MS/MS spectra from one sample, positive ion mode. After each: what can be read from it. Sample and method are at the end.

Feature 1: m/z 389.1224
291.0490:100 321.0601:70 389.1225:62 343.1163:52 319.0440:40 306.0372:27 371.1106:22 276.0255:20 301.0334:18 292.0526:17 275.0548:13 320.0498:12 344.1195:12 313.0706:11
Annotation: C20H21O8+; most likely C20H20O8 as [M+H]+. No structure assigned. (p = 0.99). tR 282 s.
Ranked candidates for C20H20O8 [M+H]+: peniciherqueinone, COc1c(O)c2c3c(c1O)C(=O)C1(O)C(=C3C(C)=C(O)C2=O)OC(C)C1(C)C: 30% | COc1c(O)c2c3c(c1O)C(=O)C1(O)OC(C)C(C)(C)C1=C3C(C)=C(O)C2=O: 8% | other: 62%
Peaks: 389.1225 precursor | 371.1106 C20H19O7+ loss of H2O | 343.1163 C19H19O6+ loss of CH2O2 | 319.0440 C15H11O8+ loss of C5H10 | 301.0334 C15H9O7+ loss of C5H12O | 291.0490 C14H11O7+ loss of C6H10O | 276.0255 C13H8O7+•

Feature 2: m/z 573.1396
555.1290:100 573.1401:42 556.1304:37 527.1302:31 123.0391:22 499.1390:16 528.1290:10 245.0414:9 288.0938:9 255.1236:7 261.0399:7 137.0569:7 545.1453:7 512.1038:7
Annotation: C19H20F3N10O8+ fits the precursor and fragments; [M+H]+ of C19H19F3N10O8. Structure not assigned. tR 289 s.
Peaks: 573.1401 precursor | 555.1290 C19H18F3N10O7+ loss of H2O | 545.1453 C18H20F3N10O7+ loss of CO | 527.1302 C18H18F3N10O6+ loss of CH2O2 | 512.1038 C17H16F2N9O8+ loss of C2H4FN

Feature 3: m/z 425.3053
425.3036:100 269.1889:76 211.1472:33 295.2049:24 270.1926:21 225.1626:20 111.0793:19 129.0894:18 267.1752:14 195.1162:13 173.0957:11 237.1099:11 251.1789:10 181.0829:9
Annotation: Composition C28H41O3+; not identified further. (p = 0.93). tR 314 s.
Peaks: 425.3036 precursor | 295.2049 C21H27O+ | 269.1889 C19H25O+ | 251.1789 C19H23+ | 225.1626 C17H21+ | 211.1472 C16H19+ | 195.1162 C15H15+ | 181.0829 C10H13O3+ | 173.0957 C12H13O+ | 129.0894 C7H13O2+ | 111.0793 C7H11O+

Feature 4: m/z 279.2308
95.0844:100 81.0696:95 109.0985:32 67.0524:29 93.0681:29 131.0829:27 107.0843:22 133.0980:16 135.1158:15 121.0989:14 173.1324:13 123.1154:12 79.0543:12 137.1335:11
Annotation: Composition C18H31O2+; not identified further. (p = 1.00). tR 341 s.
Peaks: 135.1158 C10H15+ | 123.1154 C9H15+ | 121.0989 C9H13+ | 107.0843 C8H11+ | 95.0844 C7H11+ | 93.0681 C7H9+ | 81.0696 C6H9+ | 79.0543 C6H7+

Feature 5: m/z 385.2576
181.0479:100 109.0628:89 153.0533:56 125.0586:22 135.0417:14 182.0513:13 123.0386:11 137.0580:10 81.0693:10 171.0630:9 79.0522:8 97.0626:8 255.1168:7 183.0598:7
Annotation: C21H37O6+; most likely C21H36O6 as [M+H]+. No structure assigned. (p = 0.92). tR 357 s.
Ranked candidates for C21H36O6 [M+H]+: tributyl cyclohexane-1,2,3-tricarboxylate, CCCCOC(=O)C1CCCC(C(=O)OCCCC)C1C(=O)OCCCC: 11% | tributyl cyclohexane-1,2,4-tricarboxylate, CCCCOC(=O)C1CCC(C(=O)OCCCC)C(C(=O)OCCCC)C1: 7% | tributyl cyclohexane-1,3,5-tricarboxylate, CCCCOC(=O)C1CC(C(=O)OCCCC)CC(C(=O)OCCCC)C1: 4% | tris(2-methylpropyl) cyclohexane-1,2,3-tricarboxylate, CC(C)COC(=O)C1CCCC(C(=O)OCC(C)C)C1C(=O)OCC(C)C: 3% | other: 75%
Peaks: 181.0479 C9H9O4+ | 171.0630 C8H11O4+ | 153.0533 C8H9O3+ | 137.0580 C8H9O2+ | 135.0417 C8H7O2+ | 125.0586 C7H9O2+ | 109.0628 C7H9O+ | 81.0693 C6H9+

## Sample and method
Organism or sample type: Pseudogymnoascus pannorum
Acquired on: impact HD
Study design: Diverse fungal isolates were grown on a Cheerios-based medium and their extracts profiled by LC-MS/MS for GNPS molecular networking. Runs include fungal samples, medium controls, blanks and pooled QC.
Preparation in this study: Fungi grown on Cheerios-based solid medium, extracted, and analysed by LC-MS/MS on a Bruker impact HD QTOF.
Medium: Cheerios-based medium
Material: fungal culture extract
Title: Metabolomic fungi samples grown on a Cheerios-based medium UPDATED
